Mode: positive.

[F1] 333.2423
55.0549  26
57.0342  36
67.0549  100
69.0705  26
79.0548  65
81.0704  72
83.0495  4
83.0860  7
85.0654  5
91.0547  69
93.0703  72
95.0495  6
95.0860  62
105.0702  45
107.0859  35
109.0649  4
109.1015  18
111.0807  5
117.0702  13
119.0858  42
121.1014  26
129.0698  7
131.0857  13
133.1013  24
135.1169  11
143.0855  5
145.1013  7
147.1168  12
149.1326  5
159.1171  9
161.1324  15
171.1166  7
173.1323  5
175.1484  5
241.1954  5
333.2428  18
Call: Ion formula C21H33O3+; adduct and structure open. Confidence 1.00. RT 11.3 min.
Fragment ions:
- m/z 55.0549 C4H7+
- m/z 57.0342 C3H5O+
- m/z 67.0549 C5H7+
- m/z 69.0705 C5H9+
- m/z 79.0548 C6H7+
- m/z 81.0704 C6H9+
- m/z 83.0495 C5H7O+
- m/z 83.0860 C6H11+
- m/z 85.0654 C5H9O+
- m/z 91.0547 C7H7+
- m/z 93.0703 C7H9+
- m/z 95.0495 C6H7O+
- m/z 95.0860 C7H11+
- m/z 105.0702 C8H9+
- m/z 107.0859 C8H11+
- m/z 109.1015 C8H13+
- m/z 111.0807 C7H11O+
- m/z 117.0702 C9H9+
- m/z 119.0858 C9H11+
- m/z 121.1014 C9H13+
- m/z 129.0698 C10H9+
- m/z 131.0857 C10H11+
- m/z 133.1013 C10H13+
- m/z 135.1169 C10H15+
- m/z 143.0855 C11H11+
- m/z 145.1013 C11H13+
- m/z 147.1168 C11H15+
- m/z 149.1326 C11H17+
- m/z 159.1171 C12H15+
- m/z 161.1324 C12H17+
- m/z 171.1166 C13H15+
- m/z 173.1323 C13H17+
- m/z 175.1484 C13H19+
- m/z 241.1954 C18H25+ (C3H8O3 lost)
- m/z 333.2428 C21H33O3+ (precursor)

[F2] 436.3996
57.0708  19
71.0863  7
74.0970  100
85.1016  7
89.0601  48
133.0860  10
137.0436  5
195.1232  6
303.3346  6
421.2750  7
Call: Ion formula C24H54NO5+; adduct and structure open. Confidence 0.99. RT 11.4 min.
Fragment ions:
- m/z 57.0708 C4H9+
- m/z 71.0863 C5H11+
- m/z 85.1016 C6H13+
- m/z 195.1232 C8H19O5+

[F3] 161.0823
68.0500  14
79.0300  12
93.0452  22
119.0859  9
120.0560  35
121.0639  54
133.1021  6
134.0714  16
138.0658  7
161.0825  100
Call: Ion formula C8H9N4+; adduct and structure open. Confidence 1.00. RT 11.6 min.
Fragment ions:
- m/z 68.0500 C4H6N+ (C4H3N3 lost)
- m/z 79.0300 C4H3N2+ (C4H6N2 lost)
- m/z 93.0452 C5H5N2+ (C3H4N2 lost)
- m/z 120.0560 C6H6N3+ (C2H3N lost)
- m/z 121.0639 C6H7N3+•
- m/z 134.0714 C7H8N3+ (HCN lost)
- m/z 161.0825 C8H9N4+ (precursor)

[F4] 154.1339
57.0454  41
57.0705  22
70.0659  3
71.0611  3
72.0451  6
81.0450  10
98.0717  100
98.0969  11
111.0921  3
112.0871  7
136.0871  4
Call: Likely formula C8H15N3 ([M+H]+, ion C8H16N3+). Confidence 0.95. RT 11.6 min.
Fragment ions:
- m/z 57.0454 C2H5N2+ (C6H11N lost)
- m/z 57.0705 C4H9+ (C4H7N3 lost)
- m/z 81.0450 C4H5N2+ (C4H11N lost)
- m/z 98.0717 C4H8N3+ (C4H8 lost)
- m/z 98.0969 C6H12N+ (C2H4N2 lost)
- m/z 112.0871 C5H10N3+ (C3H6 lost)

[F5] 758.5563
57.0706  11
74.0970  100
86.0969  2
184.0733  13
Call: No annotation. RT 11.2 min.

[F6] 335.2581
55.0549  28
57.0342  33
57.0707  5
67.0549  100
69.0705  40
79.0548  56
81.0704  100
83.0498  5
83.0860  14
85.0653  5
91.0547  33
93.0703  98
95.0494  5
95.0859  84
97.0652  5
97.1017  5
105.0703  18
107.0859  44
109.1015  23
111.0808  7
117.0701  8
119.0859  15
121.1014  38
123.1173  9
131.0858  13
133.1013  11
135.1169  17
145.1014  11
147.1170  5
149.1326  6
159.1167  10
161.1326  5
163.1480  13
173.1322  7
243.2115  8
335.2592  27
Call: Ion formula C21H35O3+; adduct and structure open. Confidence 1.00. RT 11.5 min.
Fragment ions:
- m/z 55.0549 C4H7+
- m/z 57.0342 C3H5O+
- m/z 57.0707 C4H9+
- m/z 67.0549 C5H7+
- m/z 69.0705 C5H9+
- m/z 79.0548 C6H7+
- m/z 81.0704 C6H9+
- m/z 83.0498 C5H7O+
- m/z 83.0860 C6H11+
- m/z 85.0653 C5H9O+
- m/z 91.0547 C7H7+
- m/z 93.0703 C7H9+
- m/z 95.0494 C6H7O+
- m/z 95.0859 C7H11+
- m/z 97.0652 C6H9O+
- m/z 97.1017 C7H13+
- m/z 105.0703 C8H9+
- m/z 107.0859 C8H11+
- m/z 109.1015 C8H13+
- m/z 111.0808 C7H11O+
- m/z 117.0701 C9H9+
- m/z 119.0859 C9H11+
- m/z 121.1014 C9H13+
- m/z 123.1173 C9H15+
- m/z 131.0858 C10H11+
- m/z 133.1013 C10H13+
- m/z 135.1169 C10H15+
- m/z 145.1014 C11H13+
- m/z 147.1170 C11H15+
- m/z 149.1326 C11H17+
- m/z 159.1167 C12H15+
- m/z 161.1326 C12H17+
- m/z 163.1480 C12H19+
- m/z 173.1322 C13H17+
- m/z 243.2115 C18H27+ (C3H8O3 lost)
- m/z 335.2592 C21H35O3+ (precursor)

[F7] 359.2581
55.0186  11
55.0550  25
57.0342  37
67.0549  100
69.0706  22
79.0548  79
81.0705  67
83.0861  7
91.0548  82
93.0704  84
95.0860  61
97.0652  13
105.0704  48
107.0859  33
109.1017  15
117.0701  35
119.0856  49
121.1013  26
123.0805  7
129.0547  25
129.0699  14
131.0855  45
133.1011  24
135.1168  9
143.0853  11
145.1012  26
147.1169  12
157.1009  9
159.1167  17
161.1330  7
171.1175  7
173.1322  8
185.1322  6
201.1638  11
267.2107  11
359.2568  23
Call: Ion formula C23H35O3+; adduct and structure open. Confidence 1.00. RT 11.7 min.
Fragment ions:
- m/z 55.0186 C3H3O+
- m/z 55.0550 C4H7+
- m/z 57.0342 C3H5O+
- m/z 67.0549 C5H7+
- m/z 69.0706 C5H9+
- m/z 79.0548 C6H7+
- m/z 81.0705 C6H9+
- m/z 83.0861 C6H11+
- m/z 91.0548 C7H7+
- m/z 93.0704 C7H9+
- m/z 95.0860 C7H11+
- m/z 97.0652 C6H9O+
- m/z 105.0704 C8H9+
- m/z 107.0859 C8H11+
- m/z 109.1017 C8H13+
- m/z 117.0701 C9H9+
- m/z 119.0856 C9H11+
- m/z 121.1013 C9H13+
- m/z 123.0805 C8H11O+
- m/z 129.0547 C6H9O3+
- m/z 129.0699 C10H9+
- m/z 131.0855 C10H11+
- m/z 133.1011 C10H13+
- m/z 135.1168 C10H15+
- m/z 143.0853 C11H11+
- m/z 145.1012 C11H13+
- m/z 147.1169 C11H15+
- m/z 157.1009 C12H13+
- m/z 159.1167 C12H15+
- m/z 161.1330 C12H17+
- m/z 171.1175 C13H15+
- m/z 173.1322 C13H17+
- m/z 185.1322 C14H17+
- m/z 201.1638 C15H21+
- m/z 267.2107 C20H27+ (C3H8O3 lost)
- m/z 359.2568 C23H35O3+ (precursor)

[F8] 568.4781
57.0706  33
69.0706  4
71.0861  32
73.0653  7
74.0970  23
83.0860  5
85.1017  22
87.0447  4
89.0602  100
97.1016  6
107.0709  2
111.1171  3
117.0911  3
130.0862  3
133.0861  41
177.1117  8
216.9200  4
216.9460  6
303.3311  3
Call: Ion formula C30H66NO8+; adduct and structure open. Confidence 1.00. RT 11.3 min.
Fragment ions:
- m/z 57.0706 C4H9+
- m/z 69.0706 C5H9+
- m/z 71.0861 C5H11+
- m/z 73.0653 C4H9O+
- m/z 83.0860 C6H11+
- m/z 85.1017 C6H13+
- m/z 87.0447 C4H7O2+
- m/z 97.1016 C7H13+

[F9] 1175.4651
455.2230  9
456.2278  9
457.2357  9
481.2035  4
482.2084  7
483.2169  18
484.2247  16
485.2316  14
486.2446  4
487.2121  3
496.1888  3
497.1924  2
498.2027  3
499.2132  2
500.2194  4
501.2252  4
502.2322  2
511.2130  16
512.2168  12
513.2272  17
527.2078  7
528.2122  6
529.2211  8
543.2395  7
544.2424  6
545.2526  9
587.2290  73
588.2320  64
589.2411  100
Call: Unknown. RT 11.1 min.

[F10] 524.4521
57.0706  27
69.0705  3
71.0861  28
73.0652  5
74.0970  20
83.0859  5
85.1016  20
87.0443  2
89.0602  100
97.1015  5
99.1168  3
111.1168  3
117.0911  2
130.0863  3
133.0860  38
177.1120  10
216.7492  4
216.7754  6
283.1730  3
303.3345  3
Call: Ion formula C28H62NO7+; adduct and structure open. Likely class: Organooxygen compounds. Confidence 0.99. RT 11.4 min.
Fragment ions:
- m/z 57.0706 C4H9+
- m/z 71.0861 C5H11+
- m/z 73.0652 C4H9O+
- m/z 83.0859 C6H11+
- m/z 85.1016 C6H13+
- m/z 97.1015 C7H13+

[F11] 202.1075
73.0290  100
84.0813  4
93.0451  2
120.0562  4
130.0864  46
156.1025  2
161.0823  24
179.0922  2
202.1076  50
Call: Ion formula C9H16NO4+; adduct and structure open. Confidence 0.99. RT 11.6 min.
Fragment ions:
- m/z 73.0290 C3H5O2+
- m/z 130.0864 C6H12NO2+ (C3H4O2 lost)
- m/z 161.0823 C7H13O4+ (C2H3N lost)
- m/z 202.1076 C9H16NO4+ (precursor)

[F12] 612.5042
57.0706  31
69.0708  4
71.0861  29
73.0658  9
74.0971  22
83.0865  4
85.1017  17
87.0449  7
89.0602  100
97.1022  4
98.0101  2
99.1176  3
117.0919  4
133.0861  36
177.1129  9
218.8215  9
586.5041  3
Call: Ion formula C32H70NO9+; adduct and structure open. Confidence 0.99. RT 11.3 min.
Fragment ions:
- m/z 57.0706 C4H9+
- m/z 71.0861 C5H11+
- m/z 73.0658 C4H9O+
- m/z 85.1017 C6H13+
- m/z 87.0449 C4H7O2+
- m/z 97.1022 C7H13+

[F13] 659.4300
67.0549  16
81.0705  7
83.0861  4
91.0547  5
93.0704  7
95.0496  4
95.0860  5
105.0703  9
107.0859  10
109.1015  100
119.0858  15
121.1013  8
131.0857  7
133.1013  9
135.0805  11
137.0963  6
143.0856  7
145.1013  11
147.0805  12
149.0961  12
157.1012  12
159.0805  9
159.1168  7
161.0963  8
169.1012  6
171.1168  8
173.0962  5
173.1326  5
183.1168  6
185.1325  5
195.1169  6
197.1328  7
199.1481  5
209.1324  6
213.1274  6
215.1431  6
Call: Putatively Fucoxanthin (C42H58O6, [M+H]+): CC(=O)OC1CC(C)(C)C(=C=CC(C)=CC=CC(C)=CC=CC=C(C)C=CC=C(C)C(=O)CC23OC2(C)CC(O)CC3(C)C)C(C)(O)C1. RT 11.0 min.
Fragment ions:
- m/z 67.0549 C5H7+
- m/z 81.0705 C6H9+
- m/z 83.0861 C6H11+
- m/z 91.0547 C7H7+
- m/z 93.0704 C7H9+
- m/z 95.0496 C6H7O+
- m/z 95.0860 C7H11+
- m/z 105.0703 C8H9+
- m/z 107.0859 C8H11+
- m/z 109.1015 C8H13+
- m/z 119.0858 C9H11+
- m/z 121.1013 C9H13+
- m/z 131.0857 C10H11+
- m/z 133.1013 C10H13+
- m/z 135.0805 C9H11O+
- m/z 137.0963 C9H13O+
- m/z 143.0856 C11H11+
- m/z 145.1013 C11H13+
- m/z 147.0805 C10H11O+
- m/z 149.0961 C10H13O+
- m/z 157.1012 C12H13+
- m/z 159.0805 C11H11O+
- m/z 159.1168 C12H15+
- m/z 161.0963 C11H13O+
- m/z 169.1012 C13H13+
- m/z 171.1168 C13H15+
- m/z 173.0962 C12H13O+
- m/z 173.1326 C13H17+
- m/z 183.1168 C14H15+
- m/z 185.1325 C14H17+
- m/z 195.1169 C15H15+
- m/z 197.1328 C15H17+
- m/z 199.1481 C15H19+
- m/z 209.1324 C16H17+
- m/z 213.1274 C15H17O+
- m/z 215.1431 C15H19O+

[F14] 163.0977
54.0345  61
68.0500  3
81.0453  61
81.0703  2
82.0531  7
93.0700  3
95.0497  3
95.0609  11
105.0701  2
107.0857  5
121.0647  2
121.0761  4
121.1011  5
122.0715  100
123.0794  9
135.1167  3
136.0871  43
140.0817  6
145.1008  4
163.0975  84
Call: Ion formula C8H11N4+; adduct and structure open. Confidence 1.00. RT 11.3 min.
Fragment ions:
- m/z 54.0345 C3H4N+
- m/z 81.0453 C4H5N2+ (C4H6N2 lost)
- m/z 95.0609 C5H7N2+ (C3H4N2 lost)
- m/z 122.0715 C6H8N3+ (C2H3N lost)
- m/z 136.0871 C7H10N3+ (HCN lost)
- m/z 163.0975 C8H11N4+ (precursor)

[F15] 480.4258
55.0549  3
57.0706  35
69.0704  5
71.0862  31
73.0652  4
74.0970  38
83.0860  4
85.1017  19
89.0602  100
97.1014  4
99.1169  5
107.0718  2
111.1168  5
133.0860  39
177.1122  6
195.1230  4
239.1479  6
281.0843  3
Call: Ion formula C26H58NO6+; adduct and structure open. Confidence 0.98. RT 11.4 min.
Fragment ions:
- m/z 57.0706 C4H9+
- m/z 69.0704 C5H9+
- m/z 71.0862 C5H11+
- m/z 73.0652 C4H9O+
- m/z 83.0860 C6H11+
- m/z 85.1017 C6H13+
- m/z 97.1014 C7H13+
- m/z 99.1169 C7H15+
- m/z 111.1168 C8H15+

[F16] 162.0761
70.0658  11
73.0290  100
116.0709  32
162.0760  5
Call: Ion formula C6H12NO4+; adduct and structure open. Confidence 0.99. RT 11.8 min.
Fragment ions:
- m/z 70.0658 C4H8N+ (C2H4O4 lost)
- m/z 73.0290 C3H5O2+ (C3H7NO2 lost)
- m/z 116.0709 C5H10NO2+ (CH2O2 lost)
- m/z 162.0760 C6H12NO4+ (precursor)

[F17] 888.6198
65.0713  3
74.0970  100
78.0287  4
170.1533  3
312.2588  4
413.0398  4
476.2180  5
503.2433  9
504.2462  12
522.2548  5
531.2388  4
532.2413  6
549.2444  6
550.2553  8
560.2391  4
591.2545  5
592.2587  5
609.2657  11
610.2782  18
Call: No confident match or formula. RT 11.0 min.

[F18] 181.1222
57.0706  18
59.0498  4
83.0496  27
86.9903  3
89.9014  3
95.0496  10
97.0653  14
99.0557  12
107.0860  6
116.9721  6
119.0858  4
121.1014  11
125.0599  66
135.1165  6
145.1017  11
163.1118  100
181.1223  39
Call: Likely formula C11H16O2 ([M+H]+, ion C11H17O2+). Confidence 0.94. RT 11.2 min.
Chance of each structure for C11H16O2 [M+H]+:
- 3-methyl-1-(7-oxabicyclo[2.2.1]heptan-2-yl)but-2-en-1-one, CC(C)=CC(=O)C1CC2CCC1O2 0.06
- 2,2-dimethyl-5,6,7,8-tetrahydro-3H-chromen-4-one, CC1(C)CC(=O)C2=C(CCCC2)O1 0.06
- CC(C)=CC(=O)CC1CCCC1=O (in silico) 0.03
- not listed 0.85
Fragment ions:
- m/z 57.0706 C4H9+
- m/z 83.0496 C5H7O+ (C6H10O lost)
- m/z 95.0496 C6H7O+ (C5H10O lost)
- m/z 97.0653 C6H9O+ (C5H8O lost)
- m/z 107.0860 C8H11+ (C3H6O2 lost)
- m/z 119.0858 C9H11+ (C2H6O2 lost)
- m/z 121.1014 C9H13+ (C2H4O2 lost)
- m/z 125.0599 C7H9O2+ (C4H8 lost)
- m/z 135.1165 C10H15+ (CH2O2 lost)
- m/z 145.1017 C11H13+ (2 H2O lost)
- m/z 163.1118 C11H15O+ (H2O lost)
- m/z 181.1223 C11H17O2+ (precursor)

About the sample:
Organism: Alaria esculenta
Instrument: Q Exactive HF
Preparation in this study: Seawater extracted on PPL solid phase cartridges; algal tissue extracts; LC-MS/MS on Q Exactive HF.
Setting: kelp forest site 2
Material: algal tissue extract
Title: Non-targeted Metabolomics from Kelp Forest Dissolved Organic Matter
